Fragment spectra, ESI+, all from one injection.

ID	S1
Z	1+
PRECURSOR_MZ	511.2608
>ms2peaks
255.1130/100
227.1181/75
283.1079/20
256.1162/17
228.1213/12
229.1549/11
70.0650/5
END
Likely formula C27H34N4O6 ([M+H]+, ion C27H35N4O6+). Estimated probability 0.96. Retention 23.4 min.
Annotated peaks: 70.0650 C4H8N+; 227.1181 C14H15N2O+; 229.1549 C11H21N2O3+; 255.1130 C15H15N2O2+; 283.1079 C16H15N2O3+

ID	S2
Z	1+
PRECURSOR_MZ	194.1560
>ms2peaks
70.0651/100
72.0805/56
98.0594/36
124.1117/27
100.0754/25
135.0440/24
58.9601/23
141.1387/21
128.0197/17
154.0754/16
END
The ion is C12H20NO+. Estimated probability 0.95. Retention 23.4 min.
Annotated peaks: 70.0651 C4H8N+ loss of C8H12O; 72.0805 C4H10N+ loss of C8H10O; 98.0594 C5H8NO+ loss of C7H12; 100.0754 C5H10NO+ loss of C7H10; 124.1117 C8H14N+ loss of C4H6O

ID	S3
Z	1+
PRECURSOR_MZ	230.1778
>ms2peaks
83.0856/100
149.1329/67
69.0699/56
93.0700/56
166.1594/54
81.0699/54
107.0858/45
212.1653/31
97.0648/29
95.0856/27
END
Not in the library, but it fragments like Dodecanedioic acid (O=C(O)CCCCCCCCCCC(=O)O) offset by -0.9840 = +HN -O. Likely C12H23NO3, observed as [M+H]+. Suggests O replaced by NH (such as acid to amide). Treat the relationship as a lead only. Retention 23.5 min.
Annotated peaks: 69.0699 C5H9+ loss of C7H15NO3; 81.0699 C6H9+ loss of C6H15NO3; 83.0856 C6H11+ loss of C6H13NO3; 93.0700 C7H9+ loss of C5H15NO3; 95.0856 C7H11+ loss of C5H13NO3; 97.0648 C6H9O+ loss of C6H15NO2; 107.0858 C8H11+ loss of C4H13NO3; 149.1329 C11H17+ loss of CH7NO3; 166.1594 C11H20N+ loss of CH2O2 + H2O; 212.1653 C12H22NO2+ loss of H2O

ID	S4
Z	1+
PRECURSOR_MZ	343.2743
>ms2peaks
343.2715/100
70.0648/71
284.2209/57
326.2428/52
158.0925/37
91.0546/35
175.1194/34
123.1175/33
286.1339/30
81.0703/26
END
Likely formula C17H34N4O3 ([M+H]+, ion C17H35N4O3+). Estimated probability 0.98. Retention 23.5 min.
Ranked candidates for C17H34N4O3 [M+H]+: Arg-C11:0, CCCCCCCCCCC(=O)NC(CCCNC(=N)N)C(=O)O (in silico) (0.13); none of these (0.87)
Annotated peaks: 70.0648 C4H8N+; 81.0703 C6H9+; 91.0546 C7H7+; 123.1175 C9H15+; 158.0925 C6H12N3O2+ loss of C11H23NO; 175.1194 C6H15N4O2+ loss of C11H20O; 343.2715 precursor

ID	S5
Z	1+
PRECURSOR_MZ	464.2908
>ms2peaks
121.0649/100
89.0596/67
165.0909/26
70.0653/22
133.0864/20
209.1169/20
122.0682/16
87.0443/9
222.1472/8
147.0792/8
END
The ion is C22H42NO9+. Likely class: Phenol ethers. Estimated probability 1.00. Retention 23.6 min.
Annotated peaks: 87.0443 C4H7O2+; 89.0596 C4H9O2+; 121.0649 C8H9O+; 133.0864 C6H13O3+; 165.0909 C10H13O2+; 209.1169 C12H17O3+

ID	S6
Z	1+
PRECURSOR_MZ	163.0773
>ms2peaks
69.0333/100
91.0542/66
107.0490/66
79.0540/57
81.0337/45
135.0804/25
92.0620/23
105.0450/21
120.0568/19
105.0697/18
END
The ion is C10H11O2+. Estimated probability 1.00. Retention 23.7 min.
Annotated peaks: 69.0333 C4H5O+ loss of C6H6O; 79.0540 C6H7+ loss of C4H4O2; 81.0337 C5H5O+ loss of C5H6O; 91.0542 C7H7+ loss of C3H4O2; 92.0620 C7H8+•; 105.0697 C8H9+ loss of C2H2O2; 107.0490 C7H7O+ loss of C3H4O; 120.0568 C8H8O+•; 135.0804 C9H11O+ loss of CO

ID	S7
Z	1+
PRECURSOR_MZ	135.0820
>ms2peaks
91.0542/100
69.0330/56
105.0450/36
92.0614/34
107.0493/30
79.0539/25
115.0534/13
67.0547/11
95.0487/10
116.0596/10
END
The ion is C9H11O+. Estimated probability 1.00. Retention 23.8 min.
Annotated peaks: 67.0547 C5H7+ loss of C4H4O; 69.0330 C4H5O+ loss of C5H6; 79.0539 C6H7+ loss of C3H4O; 91.0542 C7H7+ loss of C2H4O; 92.0614 C7H8+•; 95.0487 C6H7O+ loss of C3H4; 107.0493 C7H7O+ loss of C2H4

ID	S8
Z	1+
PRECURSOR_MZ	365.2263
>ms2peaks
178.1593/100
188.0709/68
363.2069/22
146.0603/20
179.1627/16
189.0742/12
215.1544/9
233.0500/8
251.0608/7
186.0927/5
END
The ion is C23H29N2O2+. Estimated probability 0.97. Retention 23.9 min.
Annotated peaks: 146.0603 C9H8NO+; 178.1593 C12H20N+ loss of C11H9NO2; 188.0709 C11H10NO2+ loss of C12H19N; 215.1544 C14H19N2+ loss of C9H10O2

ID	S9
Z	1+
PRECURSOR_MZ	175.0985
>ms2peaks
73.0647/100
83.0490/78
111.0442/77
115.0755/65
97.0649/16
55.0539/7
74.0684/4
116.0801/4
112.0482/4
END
Likely formula C8H14O4 ([M+H]+, ion C8H15O4+). Estimated probability 1.00. Retention 24.0 min.
Ranked candidates for C8H14O4 [M+H]+: Dimethyl adipate, COC(=O)CCCCC(=O)OC (0.44); none of these (0.56)
Annotated peaks: 55.0539 C4H7+ loss of C4H8O4; 73.0647 C4H9O+ loss of C4H6O3; 83.0490 C5H7O+ loss of C3H8O3; 97.0649 C6H9O+ loss of C2H6O3; 111.0442 C6H7O2+ loss of C2H8O2; 115.0755 C6H11O2+ loss of C2H4O2

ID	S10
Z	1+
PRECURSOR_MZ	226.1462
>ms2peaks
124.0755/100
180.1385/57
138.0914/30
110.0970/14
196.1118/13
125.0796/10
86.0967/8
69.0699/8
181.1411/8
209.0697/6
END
Likely formula C12H19NO3 ([M+H]+, ion C12H20NO3+). Estimated probability 0.86. Retention 24.0 min.
Annotated peaks: 69.0699 C5H9+ loss of C7H11NO3; 86.0967 C5H12N+ loss of C7H8O3; 110.0970 C7H12N+ loss of C5H8O3; 124.0755 C7H10NO+ loss of C5H10O2; 138.0914 C8H12NO+ loss of C4H8O2; 180.1385 C11H18NO+ loss of CH2O2

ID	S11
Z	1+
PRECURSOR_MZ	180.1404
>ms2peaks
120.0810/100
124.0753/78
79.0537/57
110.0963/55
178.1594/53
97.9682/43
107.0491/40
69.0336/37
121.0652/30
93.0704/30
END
The ion is C11H18NO+. Estimated probability 0.99. Retention 24.1 min.
Annotated peaks: 69.0336 C4H5O+ loss of C7H13N; 79.0537 C6H7+ loss of C5H11NO; 93.0704 C7H9+ loss of C4H9NO; 107.0491 C7H7O+ loss of C4H11N; 110.0963 C7H12N+ loss of C4H6O; 120.0810 C8H10N+ loss of C3H8O; 121.0652 C8H9O+ loss of C3H9N; 124.0753 C7H10NO+ loss of C4H8

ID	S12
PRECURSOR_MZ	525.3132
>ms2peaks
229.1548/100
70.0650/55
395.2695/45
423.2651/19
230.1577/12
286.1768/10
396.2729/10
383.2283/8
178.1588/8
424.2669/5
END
Unassigned. Retention 24.3 min.

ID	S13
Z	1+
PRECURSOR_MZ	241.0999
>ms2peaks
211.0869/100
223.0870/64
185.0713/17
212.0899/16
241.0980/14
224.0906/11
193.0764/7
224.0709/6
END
Likely formula C14H12N2O2 ([M+H]+, ion C14H13N2O2+). Estimated probability 0.98. Retention 24.4 min.
Ranked candidates for C14H12N2O2 [M+H]+: 3-hydroxy-1-(9H-pyrido[3,4-b]indol-1-yl)propan-1-one, O=C(CCO)c1nccc2c1[nH]c1ccccc12 (in silico) (0.21); none of these (0.79)
Annotated peaks: 185.0713 C11H9N2O+ loss of C3H4O; 193.0764 C13H9N2+ loss of CH4O2; 211.0869 C13H11N2O+ loss of CH2O; 223.0870 C14H11N2O+ loss of H2O; 224.0709 C14H10NO2+ loss of NH3; 241.0980 precursor

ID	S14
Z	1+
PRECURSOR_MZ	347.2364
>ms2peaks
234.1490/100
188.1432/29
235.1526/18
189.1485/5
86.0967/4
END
Likely formula C20H30N2O3 ([M+H]+, ion C20H31N2O3+). Likely class: Carboxylic acids and derivatives. Estimated probability 0.94. Retention 24.6 min.
Ranked candidates for C20H30N2O3 [M+H]+: CC(C)CC(NC(Cc1ccccc1)C(=O)N1CCCCC1)C(=O)O (in silico) (0.11); none of these (0.89)
Annotated peaks: 86.0967 C5H12N+; 188.1432 C13H18N+ loss of C7H13NO3; 234.1490 C14H20NO2+ loss of C6H11NO

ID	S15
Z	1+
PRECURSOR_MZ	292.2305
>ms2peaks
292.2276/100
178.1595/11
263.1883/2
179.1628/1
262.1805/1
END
The ion is C18H30NO2+. Estimated probability 0.98. Retention 24.7 min.
Annotated peaks: 178.1595 C12H20N+ loss of C6H10O2; 262.1805 C16H24NO2+ loss of C2H6; 263.1883 C16H25NO2+•; 292.2276 precursor

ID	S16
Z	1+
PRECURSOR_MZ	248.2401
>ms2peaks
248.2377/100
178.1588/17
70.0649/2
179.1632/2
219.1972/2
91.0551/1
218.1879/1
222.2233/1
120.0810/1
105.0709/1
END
The ion is C17H30N+. Estimated probability 0.96. Retention 24.7 min.
Annotated peaks: 70.0649 C4H8N+ loss of C13H22; 91.0551 C7H7+ loss of C10H23N; 105.0709 C8H9+ loss of C9H21N; 120.0810 C8H10N+ loss of C9H20; 178.1588 C12H20N+ loss of C5H10; 248.2377 precursor

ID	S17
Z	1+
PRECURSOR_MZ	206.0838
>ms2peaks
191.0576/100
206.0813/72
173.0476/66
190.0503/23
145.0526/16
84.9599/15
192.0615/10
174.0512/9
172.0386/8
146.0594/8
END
Likely formula C11H11NO3 ([M+H]+, ion C11H12NO3+). Estimated probability 0.94. Retention 24.9 min.
Annotated peaks: 145.0526 C9H7NO+•; 146.0594 C9H8NO+ loss of C2H4O2; 172.0386 C10H6NO2+ loss of CH6O; 173.0476 C10H7NO2+•; 190.0503 C10H8NO3+ loss of CH4; 191.0576 C10H9NO3+•; 206.0813 precursor

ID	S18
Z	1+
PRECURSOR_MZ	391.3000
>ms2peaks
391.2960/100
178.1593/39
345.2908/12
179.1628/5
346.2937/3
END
Formula only (level 4): C23H38N2O3, [M+H]+. Retention 25.1 min.
Annotated peaks: 178.1593 C12H20N+; 345.2908 C22H37N2O+ loss of CH2O2; 391.2960 precursor

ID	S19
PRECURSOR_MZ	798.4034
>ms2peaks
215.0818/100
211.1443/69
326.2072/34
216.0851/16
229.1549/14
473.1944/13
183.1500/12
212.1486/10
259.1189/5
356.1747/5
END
Unknown. Retention 25.4 min.

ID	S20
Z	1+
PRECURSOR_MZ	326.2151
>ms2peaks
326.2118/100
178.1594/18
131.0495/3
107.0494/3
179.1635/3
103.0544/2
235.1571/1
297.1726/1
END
The ion is C21H28NO2+. Likely class: Phenylpropanoic acids. Estimated probability 0.99. Retention 25.5 min.
Annotated peaks: 103.0544 C8H7+; 107.0494 C7H7O+; 131.0495 C9H7O+ loss of C12H21NO; 178.1594 C12H20N+ loss of C9H8O2; 326.2118 precursor

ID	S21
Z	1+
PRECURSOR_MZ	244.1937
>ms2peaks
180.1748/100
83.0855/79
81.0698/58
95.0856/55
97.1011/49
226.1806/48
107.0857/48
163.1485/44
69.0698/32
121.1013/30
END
Likely formula C13H25NO3 ([M+H]+, ion C13H26NO3+). Estimated probability 0.98. Retention 25.8 min.
Ranked candidates for C13H25NO3 [M+H]+: 13-amino-13-oxotridecanoic acid, NC(=O)CCCCCCCCCCCC(=O)O (in silico) (0.14); none of these (0.86)
Annotated peaks: 69.0698 C5H9+ loss of C8H17NO3; 81.0698 C6H9+ loss of C7H17NO3; 83.0855 C6H11+ loss of C7H15NO3; 95.0856 C7H11+ loss of C6H15NO3; 97.1011 C7H13+ loss of C6H13NO3; 107.0857 C8H11+ loss of C5H15NO3; 121.1013 C9H13+ loss of C4H13NO3; 163.1485 C12H19+ loss of CH7NO3; 180.1748 C12H22N+ loss of CH2O2 + H2O; 226.1806 C13H24NO2+ loss of H2O

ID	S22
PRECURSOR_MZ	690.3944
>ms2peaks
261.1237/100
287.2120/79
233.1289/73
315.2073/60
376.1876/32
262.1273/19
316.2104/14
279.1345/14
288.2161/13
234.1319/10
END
No annotation. Retention 25.9 min.

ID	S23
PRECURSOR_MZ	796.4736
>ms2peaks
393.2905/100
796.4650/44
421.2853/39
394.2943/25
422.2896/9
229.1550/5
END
Unassigned. Retention 25.9 min.

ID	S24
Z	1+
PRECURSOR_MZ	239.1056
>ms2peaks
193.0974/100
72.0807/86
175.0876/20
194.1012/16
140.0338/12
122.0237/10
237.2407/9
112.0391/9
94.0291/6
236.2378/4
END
Likely formula C11H14N2O4 ([M+H]+, ion C11H15N2O4+). Likely class: Carboxylic acids and derivatives. Estimated probability 0.95. Retention 25.9 min.
Ranked candidates for C11H14N2O4 [M+H]+: CC(C)C(NC(=O)c1cccc(=O)[nH]1)C(=O)O (0.08); CC(C)C(NC(=O)c1ccc[nH]c1=O)C(=O)O (0.05); none of these (0.87)
Annotated peaks: 72.0807 C4H10N+ loss of C7H5NO4; 94.0291 C5H4NO+ loss of C6H11NO3; 112.0391 C5H6NO2+ loss of C6H9NO2; 122.0237 C6H4NO2+ loss of C5H11NO2; 140.0338 C6H6NO3+ loss of C5H9NO; 175.0876 C10H11N2O+ loss of CH2O2 + H2O; 193.0974 C10H13N2O2+ loss of CH2O2

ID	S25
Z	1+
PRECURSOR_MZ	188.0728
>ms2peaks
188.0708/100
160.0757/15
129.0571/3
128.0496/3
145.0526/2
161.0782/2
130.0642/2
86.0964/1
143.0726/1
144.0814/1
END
The ion is C11H10NO2+. Estimated probability 1.00. Retention 26.1 min.
Annotated peaks: 128.0496 C9H6N+ loss of C2H4O2; 129.0571 C9H7N+•; 144.0814 C10H10N+ loss of CO2; 145.0526 C9H7NO+•; 160.0757 C10H10NO+ loss of CO; 188.0708 precursor

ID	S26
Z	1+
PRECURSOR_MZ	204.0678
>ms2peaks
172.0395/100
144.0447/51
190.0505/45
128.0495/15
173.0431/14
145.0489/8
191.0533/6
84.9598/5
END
Likely formula C11H9NO3 ([M+H]+, ion C11H10NO3+). Estimated probability 0.99. Retention 26.1 min.
Annotated peaks: 128.0495 C9H6N+ loss of C2H4O3; 144.0447 C9H6NO+ loss of C2H4O2; 172.0395 C10H6NO2+ loss of CH4O; 190.0505 C10H8NO3+ loss of CH2

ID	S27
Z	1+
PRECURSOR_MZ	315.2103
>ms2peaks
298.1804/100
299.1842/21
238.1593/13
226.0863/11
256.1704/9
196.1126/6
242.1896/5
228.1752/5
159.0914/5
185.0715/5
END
Level 4: C19H26N2O2 | [M+H]+. Retention 26.2 min.
Annotated peaks: 159.0914 C10H11N2+ loss of C9H16O2; 185.0715 C11H9N2O+ loss of C8H18O; 196.1126 C14H14N+ loss of C5H13NO2; 228.1752 C16H22N+ loss of C3H5NO2; 238.1593 C17H20N+ loss of C2H7NO2; 242.1896 C17H24N+ loss of C2H3NO2; 256.1704 C17H22NO+ loss of C2H5NO; 298.1804 C19H24NO2+ loss of NH3

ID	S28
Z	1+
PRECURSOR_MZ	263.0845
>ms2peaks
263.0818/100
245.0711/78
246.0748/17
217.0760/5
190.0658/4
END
Likely formula C16H10N2O2 ([M+H]+, ion C16H11N2O2+). Estimated probability 0.91. Retention 26.5 min.
Ranked candidates for C16H10N2O2 [M+H]+: 5,12-dihydroquinolino[4,3-b]quinoline-6,7-dione, O=c1[nH]c2ccccc2c2[nH]c3ccccc3c(=O)c12 (0.10); 5,8-dihydroquinolino[3,4-c]quinoline-6,7-dione, O=c1[nH]c2ccccc2c2c1c(=O)[nH]c1ccccc12 (0.08); 6H-indolo[2,3-b]quinoline-4-carboxylic acid, O=C(O)c1cccc2cc3c(nc12)[nH]c1ccccc13 (0.05); none of these (0.77)
Annotated peaks: 190.0658 C14H8N+ loss of C2H3NO2; 217.0760 C15H9N2+ loss of CH2O2; 245.0711 C16H9N2O+ loss of H2O; 263.0818 precursor

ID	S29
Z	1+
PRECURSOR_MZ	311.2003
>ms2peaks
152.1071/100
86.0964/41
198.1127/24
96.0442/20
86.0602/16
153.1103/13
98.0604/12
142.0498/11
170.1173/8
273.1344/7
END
The ion is C16H27N2O4+. Likely class: Carboxylic acids and derivatives. Estimated probability 0.98. Retention 26.9 min.
Annotated peaks: 86.0602 C4H8NO+; 86.0964 C5H12N+; 96.0442 C5H6NO+; 98.0604 C5H8NO+; 142.0498 C6H8NO3+ loss of C10H19NO; 152.1071 C9H14NO+ loss of C7H13NO3; 170.1173 C9H16NO2+ loss of C7H11NO2; 198.1127 C10H16NO3+ loss of C6H11NO

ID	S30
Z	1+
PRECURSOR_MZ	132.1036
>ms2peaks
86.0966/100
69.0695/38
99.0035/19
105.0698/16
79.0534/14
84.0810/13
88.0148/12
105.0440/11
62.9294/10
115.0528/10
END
The ion is C6H14NO2+. May be an in-source fragment. Estimated probability 0.97. Retention 27.0 min.
Annotated peaks: 69.0695 C5H9+ loss of CH5NO2; 79.0534 C6H7+ loss of 2 H2O + NH3; 84.0810 C5H10N+ loss of CH4O2; 86.0966 C5H12N+ loss of CH2O2

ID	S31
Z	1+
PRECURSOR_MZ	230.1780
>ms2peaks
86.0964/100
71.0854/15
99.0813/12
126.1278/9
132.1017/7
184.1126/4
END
Likely formula C12H23NO3 ([M+H]+, ion C12H24NO3+). Likely class: Carboxylic acids and derivatives. Estimated probability 0.93. Retention 27.0 min.
Annotated peaks: 71.0854 C5H11+ loss of C7H13NO3; 86.0964 C5H12N+ loss of C7H12O3; 99.0813 C6H11O+ loss of C6H13NO2; 126.1278 C8H16N+ loss of C4H8O3; 132.1017 C6H14NO2+ loss of C6H10O

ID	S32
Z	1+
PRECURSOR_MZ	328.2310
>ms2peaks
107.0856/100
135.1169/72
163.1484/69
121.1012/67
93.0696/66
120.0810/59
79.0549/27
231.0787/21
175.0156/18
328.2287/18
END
Likely formula C21H29NO2 ([M+H]+, ion C21H30NO2+). Estimated probability 0.92. Retention 27.2 min.
Ranked candidates for C21H29NO2 [M+H]+: CC(NC(Cc1ccccc1)C(=O)O)C12CC3CC(CC(C3)C1)C2 (in silico) (0.09); O=C(O)C(Cc1ccccc1)NCCC12CC3CC(CC(C3)C1)C2 (in silico) (0.04); none of these (0.87)
Annotated peaks: 79.0549 C6H7+; 93.0696 C7H9+; 107.0856 C8H11+; 120.0810 C8H10N+; 121.1012 C9H13+; 135.1169 C10H15+ loss of C11H15NO2; 163.1484 C12H19+ loss of C9H11NO2; 328.2287 precursor

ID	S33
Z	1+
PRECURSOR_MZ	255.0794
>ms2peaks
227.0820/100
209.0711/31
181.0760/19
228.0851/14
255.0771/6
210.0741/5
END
Likely formula C14H10N2O3 ([M+H]+, ion C14H11N2O3+). Estimated probability 0.99. Retention 27.2 min.
Ranked candidates for C14H10N2O3 [M+H]+: 9H-Pyrido(3,4-b)indole-3-carboxylic acid, 1-acetyl-, CC(=O)c1nc(C(=O)O)cc2c1[nH]c1ccccc12 (0.15); O=C(O)c1cc2c([nH]c3ccccc32)c(C=CO)n1 (in silico) (0.10); none of these (0.75)
Annotated peaks: 181.0760 C12H9N2+ loss of C2H2O3; 209.0711 C13H9N2O+ loss of CH2O2; 227.0820 C13H11N2O2+ loss of CO; 255.0771 precursor

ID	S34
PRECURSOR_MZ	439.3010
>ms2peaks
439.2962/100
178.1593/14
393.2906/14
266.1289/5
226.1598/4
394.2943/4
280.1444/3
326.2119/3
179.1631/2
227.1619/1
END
No confident match or formula. Retention 27.3 min.

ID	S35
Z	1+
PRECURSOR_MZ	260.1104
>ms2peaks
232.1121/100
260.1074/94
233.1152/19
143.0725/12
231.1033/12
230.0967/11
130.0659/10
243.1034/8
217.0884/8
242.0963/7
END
Likely formula C18H13NO ([M+H]+, ion C18H14NO+). Estimated probability 0.91. Retention 27.4 min.
Annotated peaks: 130.0659 C9H8N+ loss of C9H6O; 143.0725 C10H9N+•; 230.0967 C17H12N+ loss of CH2O; 232.1121 C17H14N+ loss of CO; 242.0963 C18H12N+ loss of H2O; 260.1074 precursor

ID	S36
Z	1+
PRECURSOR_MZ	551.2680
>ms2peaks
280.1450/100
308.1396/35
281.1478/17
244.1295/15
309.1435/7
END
Likely formula C28H34N6O6 ([M+H]+, ion C28H35N6O6+). Likely class: Carboxylic acids and derivatives. Estimated probability 0.95. Retention 27.4 min.
Annotated peaks: 244.1295 C10H18N3O4+; 280.1450 C17H18N3O+; 308.1396 C18H18N3O2+

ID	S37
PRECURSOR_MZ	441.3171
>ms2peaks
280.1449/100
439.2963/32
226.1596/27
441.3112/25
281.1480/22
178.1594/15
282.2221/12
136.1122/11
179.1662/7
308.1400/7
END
Not annotated. Retention 27.5 min.

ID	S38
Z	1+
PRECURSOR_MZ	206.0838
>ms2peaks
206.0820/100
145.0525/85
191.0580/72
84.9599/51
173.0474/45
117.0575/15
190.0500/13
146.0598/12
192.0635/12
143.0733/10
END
Likely formula C11H11NO3 ([M+H]+, ion C11H12NO3+). Estimated probability 0.94. Retention 27.5 min.
Annotated peaks: 117.0575 C8H7N+•; 143.0733 C10H9N+•; 145.0525 C9H7NO+•; 146.0598 C9H8NO+ loss of C2H4O2; 173.0474 C10H7NO2+•; 190.0500 C10H8NO3+ loss of CH4; 191.0580 C10H9NO3+•; 206.0820 precursor

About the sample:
Mass spectrometer: maXis
Preparation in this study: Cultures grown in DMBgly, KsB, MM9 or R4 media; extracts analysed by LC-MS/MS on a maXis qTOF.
Medium: MM9
Run type: medium control
Data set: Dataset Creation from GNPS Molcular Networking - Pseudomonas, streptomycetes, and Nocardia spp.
